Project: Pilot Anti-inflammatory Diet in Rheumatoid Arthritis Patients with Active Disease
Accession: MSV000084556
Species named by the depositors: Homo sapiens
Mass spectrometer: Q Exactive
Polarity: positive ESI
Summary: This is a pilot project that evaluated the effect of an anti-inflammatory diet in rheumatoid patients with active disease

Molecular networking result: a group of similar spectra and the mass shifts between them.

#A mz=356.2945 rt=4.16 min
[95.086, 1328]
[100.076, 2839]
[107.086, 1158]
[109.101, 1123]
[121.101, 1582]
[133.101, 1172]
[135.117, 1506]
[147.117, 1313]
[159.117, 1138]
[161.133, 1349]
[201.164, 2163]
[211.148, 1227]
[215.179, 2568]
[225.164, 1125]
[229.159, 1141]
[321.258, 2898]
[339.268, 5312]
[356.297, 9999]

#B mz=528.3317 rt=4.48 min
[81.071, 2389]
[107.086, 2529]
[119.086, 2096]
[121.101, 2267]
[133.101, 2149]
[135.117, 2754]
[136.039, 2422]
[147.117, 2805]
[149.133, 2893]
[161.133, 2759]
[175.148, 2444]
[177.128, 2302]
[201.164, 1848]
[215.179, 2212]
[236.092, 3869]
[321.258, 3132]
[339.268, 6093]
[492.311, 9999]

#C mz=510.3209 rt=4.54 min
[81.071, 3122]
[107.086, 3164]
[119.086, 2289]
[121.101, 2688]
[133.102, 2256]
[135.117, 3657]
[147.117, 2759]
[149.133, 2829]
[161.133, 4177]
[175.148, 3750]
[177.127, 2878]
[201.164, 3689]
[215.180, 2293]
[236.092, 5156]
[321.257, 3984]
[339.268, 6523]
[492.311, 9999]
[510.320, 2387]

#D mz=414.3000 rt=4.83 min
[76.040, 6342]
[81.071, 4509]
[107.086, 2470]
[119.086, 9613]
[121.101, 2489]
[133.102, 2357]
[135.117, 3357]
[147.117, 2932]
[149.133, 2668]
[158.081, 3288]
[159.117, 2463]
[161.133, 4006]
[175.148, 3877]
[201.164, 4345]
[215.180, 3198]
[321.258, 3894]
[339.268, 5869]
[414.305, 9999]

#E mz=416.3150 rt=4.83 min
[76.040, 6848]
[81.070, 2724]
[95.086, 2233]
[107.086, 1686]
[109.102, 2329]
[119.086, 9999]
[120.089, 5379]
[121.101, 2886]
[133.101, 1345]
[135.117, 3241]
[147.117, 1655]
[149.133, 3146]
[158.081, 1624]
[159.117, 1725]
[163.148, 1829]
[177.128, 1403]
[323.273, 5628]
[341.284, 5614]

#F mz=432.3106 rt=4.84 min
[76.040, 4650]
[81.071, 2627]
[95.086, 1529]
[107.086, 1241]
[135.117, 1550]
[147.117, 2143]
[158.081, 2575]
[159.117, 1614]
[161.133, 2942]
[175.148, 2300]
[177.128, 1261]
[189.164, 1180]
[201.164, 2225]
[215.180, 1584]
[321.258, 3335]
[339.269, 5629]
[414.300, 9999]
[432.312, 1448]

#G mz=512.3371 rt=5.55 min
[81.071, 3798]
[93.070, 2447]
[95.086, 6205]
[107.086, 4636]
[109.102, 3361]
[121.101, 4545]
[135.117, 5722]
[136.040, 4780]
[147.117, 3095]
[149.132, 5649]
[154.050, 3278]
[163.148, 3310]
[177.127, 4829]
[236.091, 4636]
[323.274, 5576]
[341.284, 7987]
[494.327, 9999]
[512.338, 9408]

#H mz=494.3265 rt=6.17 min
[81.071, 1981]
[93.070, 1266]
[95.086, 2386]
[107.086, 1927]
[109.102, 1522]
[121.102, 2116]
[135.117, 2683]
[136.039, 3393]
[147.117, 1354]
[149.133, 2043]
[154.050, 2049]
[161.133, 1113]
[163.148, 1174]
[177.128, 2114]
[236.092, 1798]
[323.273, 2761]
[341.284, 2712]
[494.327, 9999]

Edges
D - A: 58.006 (+C2H2O2)
E - D: 2.015 (+H2)
H - E: 78.011 (+C5H2O)
G - H: 18.011 (+H2O)
G - C: 2.016 (+H2)
B - C: 18.011 (+H2O)
C - F: 78.010 (+C5H2O)

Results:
D: Putatively Glycoursodeoxycholic acid (C26H43NO5, [M+H-2H2O]+): CC(CCC(=O)NCC(=O)O)C1CCC2C3C(O)CC4CC(O)CCC4(C)C3CCC12C. (Steroids and steroid derivatives)
A: C24H38NO+; most likely C24H41NO3 as [M+H-2H2O]+. No structure assigned. Likely class: Steroids and steroid derivatives.
E: Fragments: 341.284 C24H37O+, 323.273 C24H35+, 119.086 C9H11+, 76.040 C2H6NO2+. Composition C26H42NO3+; not identified further. Likely class: Steroids and steroid derivatives. (p = 1.00)
H: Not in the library, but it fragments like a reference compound (CC(CCC(=O)O)C1CCC2C3CCC4CC(Nc5cc(C(=O)O)ccc5O)CCC4(C)C3CCC12C) offset by -18.0106 = -H2O. 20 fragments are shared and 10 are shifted. That gives C31H44NO4+. The scaffold is a hypothesis.
G: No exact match. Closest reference: a known compound, CC(Nc1cc(C(=O)O)ccc1O)C1CCC2C3CCC4CC(O)CCC4(C)C3CCC12C ([M+H]+ 456.3108), shifted by +56.0262 (+C3H4O). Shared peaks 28, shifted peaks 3. Ion C31H46NO5+, neutral C31H45NO5. The link is tentative.
C: Best ion formula, uncertain: C31H44NO5+.
B: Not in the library, but it fragments like Ldopa-hdca (CC(CCC(=O)NC(Cc1ccc(O)c(O)c1)C(=O)O)C1CCC2C3CC(O)C4CC(O)CCC4(C)C3CCC12C) offset by -44.0262 = -C2H4O. (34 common, 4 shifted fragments) Ion C31H46NO6+, neutral C31H45NO6. Treat the relationship as a lead only.
F: C26H43NO5, seen as [M+H-H2O]+. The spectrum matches Glycoursodeoxycholic acid, CC(CCC(=O)NCC(=O)O)C1CCC2C3C(O)CC4CC(O)CCC4(C)C3CCC12C (MSI level 2). Compound class: Lipids and lipid-like molecules > Steroids and steroid derivatives.
